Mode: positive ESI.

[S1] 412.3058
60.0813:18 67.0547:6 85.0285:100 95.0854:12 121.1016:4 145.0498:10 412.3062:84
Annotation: [M+H]+ of CAR 16:2;O, C23H41NO5 (rule-based lipid annotation). RT 6.4 min.
Fragment ions: 412.3062 C23H42NO5+ (precursor) | 145.0498 C6H9O4+ | 121.1016 C9H13+ | 95.0854 C7H11+ | 85.0285 C4H5O2+ | 67.0547 C5H7+ | 60.0813 C3H10N+

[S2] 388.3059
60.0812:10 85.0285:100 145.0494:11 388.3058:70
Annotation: CAR 14:0;O, C21H41NO5, [M+H]+; acylcarnitine by its class-specific fragments. The places of the oxygens and of any double bond are not determined. RT 6.4 min.
Fragment ions: 388.3058 C21H42NO5+ (precursor) | 145.0494 C6H9O4+ | 85.0285 C4H5O2+ | 60.0812 C3H10N+

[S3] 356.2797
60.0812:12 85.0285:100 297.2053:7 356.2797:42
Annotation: Level 3: CAR 13:1 | C20H37NO4 | [M+H]+. The chain is known only by its carbons and double bonds. RT 6.4 min.
Fragment ions: 356.2797 C20H38NO4+ (precursor) | 297.2053 C17H29O4+ (loss of C3H9N) | 85.0285 C4H5O2+ | 60.0812 C3H10N+

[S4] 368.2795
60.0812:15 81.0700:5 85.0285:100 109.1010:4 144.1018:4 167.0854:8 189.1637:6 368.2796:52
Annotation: Composition C21H38NO4+; not identified further. Class: Fatty Acyls. RT 6.4 min.
Fragment ions: 368.2796 C21H38NO4+ (precursor) | 189.1637 C14H21+ (loss of C7H17NO4) | 167.0854 C13H11+ | 144.1018 C7H14NO2+ | 109.1010 C8H13+ | 85.0285 C4H5O2+ | 81.0700 C6H9+ | 60.0812 C3H10N+

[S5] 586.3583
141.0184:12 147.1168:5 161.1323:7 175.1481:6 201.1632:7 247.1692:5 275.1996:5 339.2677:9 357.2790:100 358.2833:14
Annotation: C30H52NO10+; most likely C30H48O10 as [M+NH4]+. No structure assigned. Class: Steroids and steroid derivatives. RT 6.4 min.
Possible structures for C30H48O10 [M+NH4]+ (probability): 14% CC(CCC(=O)O)C1CCC2C3C(O)CC4CC(OC5OC(C(=O)O)C(O)C(O)C5O)CCC4(C)C3CCC12C | 11% chenodeoxycholoyl-24-O-(beta-glucuronate), CC(CCC(=O)OC1OC(C(=O)O)C(O)C(O)C1O)C1CCC2C3C(O)CC4CC(O)CCC4(C)C3CCC12C | 6% hyodeoxycholate 6-O-(beta-glucuronate), CC(CCC(=O)O)C1CCC2C3CC(OC4OC(C(=O)O)C(O)C(O)C4O)C4CC(O)CCC4(C)C3CCC12C | 5% deoxycholic acid 3-glucuronide, CC(CCC(=O)O)C1CCC2C3CCC4CC(OC5OC(C(=O)O)C(O)C(O)C5O)CCC4(C)C3CC(O)C12C | 64% none of these
Fragment ions: 357.2790 C24H37O2+ | 275.1996 C18H27O2+ | 247.1692 C16H23O2+ | 201.1632 C15H21+ | 175.1481 C13H19+ | 161.1323 C12H17+ | 147.1168 C11H15+ | 141.0184 C6H5O4+

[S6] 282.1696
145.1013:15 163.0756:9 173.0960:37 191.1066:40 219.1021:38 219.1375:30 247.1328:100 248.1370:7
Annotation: Composition C15H24NO4+; not identified further. RT 6.5 min.
Fragment ions: 247.1328 C15H19O3+ (loss of H2O + NH3) | 219.1375 C14H19O2+ (loss of CH5NO2) | 219.1021 C13H15O3+ (loss of C2H9NO) | 191.1066 C12H15O2+ (loss of C3H9NO2) | 173.0960 C12H13O+ (loss of C3H11NO3) | 163.0756 C10H11O2+ (loss of C5H13NO2) | 145.1013 C11H13+ (loss of C4H11NO4)

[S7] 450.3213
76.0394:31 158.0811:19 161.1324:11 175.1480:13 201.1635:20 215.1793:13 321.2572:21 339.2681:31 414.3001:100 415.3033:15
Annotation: [M+H]+ of Glycoursodeoxycholic acid (C26H43NO5); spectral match. CC(CCC(=O)NCC(=O)O)C1CCC2C3C(O)CC4CC(O)CCC4(C)C3CCC12C. Class: Lipids and lipid-like molecules / Steroids and steroid derivatives. RT 6.5 min.
Fragment ions: 414.3001 C26H40NO3+ (loss of 2 H2O) | 339.2681 C24H35O+ (loss of C2H9NO4) | 321.2572 C24H33+ (loss of C2H11NO5) | 215.1793 C16H23+ | 201.1635 C15H21+ | 175.1480 C13H19+ | 161.1324 C12H17+ | 158.0811 C7H12NO3+ from *C(C)CCC(=O)NCC(=O)O | 76.0394 C2H6NO2+

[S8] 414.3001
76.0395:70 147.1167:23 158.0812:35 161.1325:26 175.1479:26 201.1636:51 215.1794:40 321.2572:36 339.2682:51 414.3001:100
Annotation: Composition C26H40NO3+; not identified further. Class: Steroids and steroid derivatives. May be an in-source fragment of S7. RT 6.5 min.
Fragment ions: 414.3001 C26H40NO3+ (precursor) | 339.2682 C24H35O+ (loss of C2H5NO2) | 321.2572 C24H33+ (loss of C2H7NO3) | 215.1794 C16H23+ (loss of C10H17NO3) | 201.1636 C15H21+ | 175.1479 C13H19+ | 161.1325 C12H17+ | 158.0812 C7H12NO3+ | 147.1167 C11H15+ | 76.0395 C2H6NO2+

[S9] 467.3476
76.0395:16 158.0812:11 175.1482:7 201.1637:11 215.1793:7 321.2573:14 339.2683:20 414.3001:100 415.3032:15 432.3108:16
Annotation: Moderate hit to Glycoursodeoxycholic acid, CC(CCC(=O)NCC(=O)O)C1CCC2C3C(O)CC4CC(O)CCC4(C)C3CCC12C; C26H43NO5 as [M+NH4]+. The formula is firmer than the structure. (Steroids and steroid derivatives). RT 6.5 min.
Fragment ions: 432.3108 C26H42NO4+ (loss of H2O + NH3) | 414.3001 C26H40NO3+ (loss of 2 H2O + NH3) | 339.2683 C24H35O+ (loss of C2H12N2O4) | 321.2573 C24H33+ (loss of C2H14N2O5) | 215.1793 C16H23+ | 201.1637 C15H21+ | 175.1482 C13H19+ | 158.0812 C7H12NO3+ | 76.0395 C2H6NO2+

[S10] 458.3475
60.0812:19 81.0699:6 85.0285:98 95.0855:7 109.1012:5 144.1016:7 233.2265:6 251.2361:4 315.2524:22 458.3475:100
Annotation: acylcarnitine; CAR 18:1;O2; C25H47NO6; [M+H]+. The places of the oxygens and of any double bond are not determined. RT 6.6 min.
Fragment ions: 458.3475 C25H48NO6+ (precursor) | 315.2524 C18H35O4+ (loss of C7H13NO2) | 251.2361 C17H31O+ | 233.2265 C17H29+ | 144.1016 C7H14NO2+ | 109.1012 C8H13+ | 95.0855 C7H11+ | 85.0285 C4H5O2+ | 81.0699 C6H9+ | 60.0812 C3H10N+

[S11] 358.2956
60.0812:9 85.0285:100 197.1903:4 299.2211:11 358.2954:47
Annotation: Lipid: CAR 13:0 (C20H39NO4, [M+H]+). The spectrum gives chain length, not branching or attachment site. RT 6.6 min.
Fragment ions: 358.2954 C20H40NO4+ (precursor) | 299.2211 C17H31O4+ (loss of C3H9N) | 197.1903 C13H25O+ (loss of C7H15NO3) | 85.0285 C4H5O2+ | 60.0812 C3H10N+

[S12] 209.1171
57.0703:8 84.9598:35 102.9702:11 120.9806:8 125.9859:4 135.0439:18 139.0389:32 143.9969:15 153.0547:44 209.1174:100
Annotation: Composition C12H17O3+; not identified further. RT 6.6 min.
Possible structures for C12H16O3 [M+H]+ (probability): 10% 1-(2,4-dihydroxyphenyl)-3-methylpentan-1-one, CCC(C)CC(=O)c1ccc(O)cc1O | 3% 1-(2,4-dihydroxyphenyl)-3,3-dimethylbutan-1-one, CC(C)(C)CC(=O)c1ccc(O)cc1O | 87% none of these
Fragment ions: 209.1174 C12H17O3+ (precursor) | 153.0547 C8H9O3+ (loss of C4H8) | 139.0389 C7H7O3+ (loss of C5H10) | 135.0439 C8H7O2+ (loss of C4H10O) | 57.0703 C4H9+ (loss of C8H8O3)

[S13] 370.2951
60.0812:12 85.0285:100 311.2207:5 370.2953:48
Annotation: Fragments are those of a acylcarnitine. Mass fits CAR 14:1, C21H39NO4, as [M+H]+. The chain is known only by its carbons and double bonds. RT 6.7 min.
Fragment ions: 370.2953 C21H40NO4+ (precursor) | 311.2207 C18H31O4+ (loss of C3H9N) | 85.0285 C4H5O2+ | 60.0812 C3H10N+

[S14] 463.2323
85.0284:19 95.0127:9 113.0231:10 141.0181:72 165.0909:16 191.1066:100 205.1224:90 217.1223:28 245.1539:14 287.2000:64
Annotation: Composition C25H35O8+; not identified further. RT 6.7 min.
Fragment ions: 287.2000 C19H27O2+ (loss of C6H8O6) | 245.1539 C16H21O2+ | 217.1223 C14H17O2+ | 205.1224 C13H17O2+ | 191.1066 C12H15O2+ | 165.0909 C10H13O2+ | 141.0181 C6H5O4+ | 113.0231 C5H5O3+ | 95.0127 C5H3O2+ | 85.0284 C4H5O2+

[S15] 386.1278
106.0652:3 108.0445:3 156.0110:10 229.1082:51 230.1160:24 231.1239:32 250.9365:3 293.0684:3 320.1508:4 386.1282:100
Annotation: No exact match. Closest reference: Sulfapyrazole, Cc1cc(NS(=O)(=O)c2ccc(N)cc2)n(-c2ccccc2)n1 ([M+H]+ 329.1067), shifted by +57.0215 (+C2H3NO). So [M+H]+ of C18H19N5O3S. The formula is firmer than the structure. RT 6.7 min.
Fragment ions: 386.1282 C18H20N5O3S+ (precursor) | 231.1239 C12H15N4O+ (loss of C6H5NO2S) | 230.1160 C12H14N4O+• | 229.1082 C12H13N4O+ (loss of C6H7NO2S) | 156.0110 C6H6NO2S+ | 108.0445 C6H6NO+ | 106.0652 C7H8N+

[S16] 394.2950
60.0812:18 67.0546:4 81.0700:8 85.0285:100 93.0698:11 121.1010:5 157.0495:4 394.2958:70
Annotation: Composition C23H40NO4+; not identified further. Class: Fatty Acyls. RT 6.7 min.
Fragment ions: 394.2958 C23H40NO4+ (precursor) | 157.0495 C7H9O4+ | 121.1010 C9H13+ | 93.0698 C7H9+ | 85.0285 C4H5O2+ | 81.0700 C6H9+ | 67.0546 C5H7+ | 60.0812 C3H10N+

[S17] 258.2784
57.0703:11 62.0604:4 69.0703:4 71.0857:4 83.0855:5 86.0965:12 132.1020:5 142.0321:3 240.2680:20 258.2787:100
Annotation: Composition C16H36NO+; not identified further. RT 6.7 min.
Fragment ions: 258.2787 C16H36NO+ (precursor) | 240.2680 C16H34N+ (loss of H2O) | 86.0965 C5H12N+ (loss of C11H24O) | 83.0855 C6H11+ (loss of C10H25NO) | 71.0857 C5H11+ (loss of C11H25NO) | 69.0703 C5H9+ (loss of C11H27NO) | 62.0604 C2H8NO+ (loss of C14H28) | 57.0703 C4H9+

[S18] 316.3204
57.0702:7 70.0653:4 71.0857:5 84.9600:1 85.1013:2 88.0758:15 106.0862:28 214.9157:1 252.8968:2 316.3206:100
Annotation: Composition C19H42NO2+; not identified further. RT 6.8 min.
Fragment ions: 316.3206 C19H42NO2+ (precursor) | 85.1013 C6H13+ | 71.0857 C5H11+ | 57.0702 C4H9+

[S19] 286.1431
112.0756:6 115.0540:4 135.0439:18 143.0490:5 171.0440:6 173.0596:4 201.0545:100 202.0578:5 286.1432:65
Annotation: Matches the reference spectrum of Piperine. Formula C17H19NO3, ion [M+H]+, structure O=C(C=CC=Cc1ccc2c(c1)OCO2)N1CCCCC1. Isomers are not excluded. Belongs to Alkaloids and derivatives. RT 6.8 min.
Fragment ions: 286.1432 C17H20NO3+ (precursor) | 201.0545 C12H9O3+ from *C(=O)C=CC=Cc1ccc2c(c1)OCO2 | 173.0596 C11H9O2+ from *C=CC=Cc1ccc2c(c1)OCO2 | 171.0440 C11H7O2+ (loss of C6H13NO) | 143.0490 C10H7O+ (loss of C7H13NO2) | 135.0439 C8H7O2+ (loss of C9H13NO) | 115.0540 C9H7+ (loss of C8H13NO3) | 112.0756 C6H10NO+ from *C(=O)N1CCCCC1

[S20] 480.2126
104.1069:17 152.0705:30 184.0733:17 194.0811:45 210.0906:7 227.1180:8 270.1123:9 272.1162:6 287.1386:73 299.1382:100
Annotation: C26H30N3O6+; most likely C26H29N3O6 as [M+H]+. No structure assigned. Class: Tetrapyrroles and derivatives. RT 6.8 min.
Possible structures for C26H29N3O6 [M+H]+ (probability): 22% C=CC1=C(C)C(=Cc2[nH]c(Cc3[nH]c(C=O)c(C)c3CCC(=O)O)c(CCC(=O)O)c2C)NC1=O | 18% C=CC1=C(C)C(=O)NC1=Cc1[nH]c(Cc2[nH]c(C=O)c(C)c2CCC(=O)O)c(CCC(=O)O)c1C | 60% none of these
Fragment ions: 299.1382 C17H19N2O3+ (loss of C9H11NO3) | 287.1386 C16H19N2O3+ (loss of C10H11NO3) | 270.1123 C16H16NO3+ | 227.1180 C14H15N2O+ | 210.0906 C14H12NO+ | 194.0811 C10H12NO3+ | 184.0733 C9H12O4+• | 152.0705 C8H10NO2+ | 104.1069 C5H14NO+

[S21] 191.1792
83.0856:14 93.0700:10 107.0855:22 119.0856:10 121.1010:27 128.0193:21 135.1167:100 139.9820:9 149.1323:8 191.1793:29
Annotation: Composition C14H23+; not identified further. RT 6.8 min.
Possible structures for C14H24O [M+H-H2O]+ (probability): 8% CC(C)=CC1(O)C2(C)CCC(C2)C1(C)C | 4% 2-methyl-4-(2,6,6-trimethylcyclohexen-1-yl)but-3-en-2-ol, CC1=C(C=CC(C)(C)O)C(C)(C)CCC1 | 3% 1,2,3,3,5,6-hexamethylbicyclo[2.2.2]oct-5-en-2-ol, CC1=C(C)C2(C)CCC1C(C)(C)C2(C)O | 85% none of these
Fragment ions: 191.1793 C14H23+ (precursor) | 149.1323 C11H17+ (loss of C3H6) | 135.1167 C10H15+ (loss of C4H8) | 121.1010 C9H13+ (loss of C5H10) | 119.0856 C9H11+ (loss of C5H12) | 107.0855 C8H11+ (loss of C6H12) | 93.0700 C7H9+ (loss of C7H14) | 83.0856 C6H11+ (loss of C8H12)

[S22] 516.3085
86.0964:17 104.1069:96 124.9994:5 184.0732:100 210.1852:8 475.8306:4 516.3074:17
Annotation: Level 3: LPC 18:4 | C26H46NO7P | [M+H]+. Double-bond position and branching are not determined. RT 6.8 min.
Fragment ions: 516.3074 C26H47NO7P+ (precursor) | 210.1852 C13H24NO+ | 184.0732 C5H15NO4P+ | 124.9994 C2H6O4P+ | 104.1069 C5H14NO+ | 86.0964 C5H12N+

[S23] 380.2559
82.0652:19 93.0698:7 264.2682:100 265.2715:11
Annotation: C18H38NO5P, seen as [M+H]+: SPBP 18:1;O2. Belongs to sphingoid base phosphate. RT 6.9 min.
Fragment ions: 93.0698 C7H9+ | 82.0652 C5H8N+

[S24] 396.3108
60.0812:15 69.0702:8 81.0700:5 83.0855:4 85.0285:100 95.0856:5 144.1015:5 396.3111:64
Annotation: Composition C23H42NO4+; not identified further. Class: Fatty Acyls. RT 6.9 min.
Fragment ions: 396.3111 C23H42NO4+ (precursor) | 144.1015 C7H14NO2+ | 95.0856 C7H11+ | 85.0285 C4H5O2+ | 83.0855 C6H11+ | 81.0700 C6H9+ | 69.0702 C5H9+ | 60.0812 C3H10N+

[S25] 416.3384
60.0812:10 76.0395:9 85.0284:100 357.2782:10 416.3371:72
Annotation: Level 3: CAR 16:0;O | C23H45NO5 | [M+H]+. RT 6.9 min.
Fragment ions: 416.3371 C23H46NO5+ (precursor) | 85.0284 C4H5O2+ | 76.0395 C2H6NO2+ | 60.0812 C3H10N+

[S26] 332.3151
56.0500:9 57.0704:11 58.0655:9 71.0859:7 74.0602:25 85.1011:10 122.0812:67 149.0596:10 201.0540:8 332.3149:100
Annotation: Composition C19H42NO3+; not identified further. Class: Organonitrogen compounds. RT 6.9 min.
Possible structures for C19H42NO3 [M]+ (probability): 15% CCCCCCCCCCCCCCC[N+](O)(CCO)CCO (in silico) | 85% none of these
Fragment ions: 332.3149 C19H42NO3+ (precursor) | 122.0812 C4H12NO3+ | 85.1011 C6H13+ | 74.0602 C3H8NO+ | 71.0859 C5H11+ | 58.0655 C3H8N+ | 57.0704 C4H9+ | 56.0500 C3H6N+

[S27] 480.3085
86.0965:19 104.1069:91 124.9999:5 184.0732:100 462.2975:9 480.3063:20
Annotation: lysophosphatidylcholine; LPC 15:1; C23H46NO7P; [M+H]+. The chain is known only by its carbons and double bonds. RT 7.0 min.
Fragment ions: 480.3063 C23H47NO7P+ (precursor) | 462.2975 C23H45NO6P+ (loss of H2O) | 184.0732 C5H15NO4P+ | 124.9999 C2H6O4P+ | 104.1069 C5H14NO+ | 86.0965 C5H12N+

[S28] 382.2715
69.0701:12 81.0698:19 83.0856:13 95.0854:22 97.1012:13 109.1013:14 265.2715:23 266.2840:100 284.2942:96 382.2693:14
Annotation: C18H40NO5P, [M+H]+: SPBP 18:0;O2 or an isomer (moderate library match). Belongs to sphingoid base phosphate. RT 7.0 min.
Fragment ions: 382.2693 C18H41NO5P+ (precursor) | 284.2942 C18H38NO+ (loss of H3PO4) | 95.0854 C7H11+ | 81.0698 C6H9+

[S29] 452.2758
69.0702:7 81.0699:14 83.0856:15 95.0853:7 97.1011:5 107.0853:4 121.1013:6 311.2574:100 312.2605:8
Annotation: Level 3: LPE 16:1 | C21H42NO7P | [M+H]+. RT 7.0 min.
Fragment ions: 311.2574 C19H35O3+ (loss of C2H8NO4P) | 121.1013 C9H13+ | 107.0853 C8H11+ | 97.1011 C7H13+ | 95.0853 C7H11+ | 83.0856 C6H11+ | 81.0699 C6H9+ | 69.0702 C5H9+

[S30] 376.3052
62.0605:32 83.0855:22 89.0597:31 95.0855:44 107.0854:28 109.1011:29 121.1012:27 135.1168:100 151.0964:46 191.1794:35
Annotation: Composition C20H42NO5+; not identified further. RT 7.0 min.
Fragment ions: 191.1794 C14H23+ (loss of C6H19NO5) | 151.0964 C6H15O4+ | 135.1168 C10H15+ | 121.1012 C9H13+ | 109.1011 C8H13+ | 107.0854 C8H11+ | 95.0855 C7H11+ | 83.0855 C6H11+

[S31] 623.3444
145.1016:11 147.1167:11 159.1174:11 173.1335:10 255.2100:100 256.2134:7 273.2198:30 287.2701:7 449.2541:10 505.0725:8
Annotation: C33H51O11+; most likely C33H50O11 as [M+H]+. No structure assigned. Class: Steroids and steroid derivatives. RT 7.0 min.
Possible structures for C33H50O11 [M+H]+ (probability): 14% CC1C2C(CC3C4CCC5CC(OC6OC(C(=O)O)C(O)C(O)C6O)CCC5(C)C4CCC32C)OC12CCC(C(=O)O)CO2 (in silico) | 86% none of these
Fragment ions: 449.2541 C25H37O7+ (loss of C8H14O4) | 255.2100 C19H27+ | 159.1174 C12H15+ | 147.1167 C11H15+ | 145.1016 C11H13+

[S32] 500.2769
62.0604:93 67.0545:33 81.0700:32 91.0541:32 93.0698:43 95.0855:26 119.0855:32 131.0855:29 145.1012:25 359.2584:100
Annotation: lysophosphatidylethanolamine; LPE 20:5; C25H42NO7P; [M+H]+. The chain is known only by its carbons and double bonds. RT 7.1 min.
Fragment ions: 359.2584 C23H35O3+ (loss of C2H8NO4P) | 145.1012 C11H13+ | 131.0855 C10H11+ | 119.0855 C9H11+ | 95.0855 C7H11+ | 93.0698 C7H9+ | 91.0541 C7H7+ | 81.0700 C6H9+ | 67.0545 C5H7+ | 62.0604 C2H8NO+

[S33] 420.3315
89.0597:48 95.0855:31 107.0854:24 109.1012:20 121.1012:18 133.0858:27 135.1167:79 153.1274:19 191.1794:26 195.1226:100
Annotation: C22H46NO6+; most likely C22H42O6 as [M+NH4]+. No structure assigned. RT 7.1 min.
Fragment ions: 195.1226 C8H19O5+ | 191.1794 C14H23+ | 153.1274 C10H17O+ | 135.1167 C10H15+ | 121.1012 C9H13+ | 109.1012 C8H13+ | 107.0854 C8H11+ | 95.0855 C7H11+

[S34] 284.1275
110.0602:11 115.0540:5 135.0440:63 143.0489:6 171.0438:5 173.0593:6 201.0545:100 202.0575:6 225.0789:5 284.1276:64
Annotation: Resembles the [M+H]+ spectrum of Piperine (O=C(C=CC=Cc1ccc2c(c1)OCO2)N1CCCCC1, m/z 286.1438); the precursor differs by -H2. Likely C17H17NO3, observed as [M+H]+. Suggests two fewer hydrogens (one more ring or double bond). Treat the relationship as a lead only. RT 7.1 min.
Fragment ions: 284.1276 C17H18NO3+ (precursor) | 201.0545 C12H9O3+ (loss of C5H9N) | 173.0593 C11H9O2+ (loss of C6H9NO) | 171.0438 C11H7O2+ (loss of C6H11NO) | 143.0489 C10H7O+ (loss of C7H11NO2) | 135.0440 C8H7O2+ (loss of C9H11NO) | 115.0540 C9H7+ (loss of C8H11NO3) | 110.0602 C6H8NO+ (loss of C11H10O2)

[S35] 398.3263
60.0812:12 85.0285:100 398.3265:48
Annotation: Composition C23H44NO4+; not identified further. Class: Fatty Acyls. RT 7.1 min.
Fragment ions: 398.3265 C23H44NO4+ (precursor) | 85.0285 C4H5O2+ | 60.0812 C3H10N+

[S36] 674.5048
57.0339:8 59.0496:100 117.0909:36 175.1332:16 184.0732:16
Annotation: [M+NH4]+ of C33H68O12: PPG (11), CC(O)COC(C)COC(C)COC(C)COC(C)COC(C)COC(C)COC(C)COC(C)COC(C)COC(C)CO. Class: Organooxygen compounds. RT 7.2 min.
Possible structures for C33H68O12 [M+NH4]+ (probability): 93% PPG (11), CC(O)COC(C)COC(C)COC(C)COC(C)COC(C)COC(C)COC(C)COC(C)COC(C)COC(C)CO | 7% none of these
Fragment ions: 184.0732 C9H12O4+• | 175.1332 C9H19O3+ | 117.0909 C6H13O2+ | 59.0496 C3H7O+ | 57.0339 C3H5O+

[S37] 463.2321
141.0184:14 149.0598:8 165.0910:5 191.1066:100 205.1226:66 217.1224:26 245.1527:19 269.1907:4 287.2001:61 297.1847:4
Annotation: Composition C25H35O8+; not identified further. RT 7.2 min.
Fragment ions: 297.1847 C20H25O2+ (loss of C5H10O6) | 287.2001 C19H27O2+ (loss of C6H8O6) | 269.1907 C19H25O+ (loss of C6H10O7) | 245.1527 C16H21O2+ | 217.1224 C14H17O2+ | 205.1226 C13H17O2+ | 191.1066 C12H15O2+ | 165.0910 C10H13O2+ | 149.0598 C9H9O2+ | 141.0184 C6H5O4+

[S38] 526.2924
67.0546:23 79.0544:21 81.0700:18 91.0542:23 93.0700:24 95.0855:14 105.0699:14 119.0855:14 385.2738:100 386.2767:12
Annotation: Fragments are those of a lysophosphatidylethanolamine. Mass fits LPE 22:6, C27H44NO7P, as [M+H]+. The chain is known only by its carbons and double bonds. RT 7.3 min.
Fragment ions: 385.2738 C25H37O3+ (loss of C2H8NO4P) | 119.0855 C9H11+ | 105.0699 C8H9+ | 95.0855 C7H11+ | 93.0700 C7H9+ | 91.0542 C7H7+ | 81.0700 C6H9+ | 79.0544 C6H7+ | 67.0546 C5H7+

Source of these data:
Organism: Homo sapiens
MS platform: Q Exactive
Material: serum (NIST SRM 1950)
Extract: 80% ethanol
Dose: dilution factor 1
Method: C18 Polar column, Q Exactive, LC-MS/MS
Data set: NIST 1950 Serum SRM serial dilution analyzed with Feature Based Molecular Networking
Keywords: Benchmark
Repository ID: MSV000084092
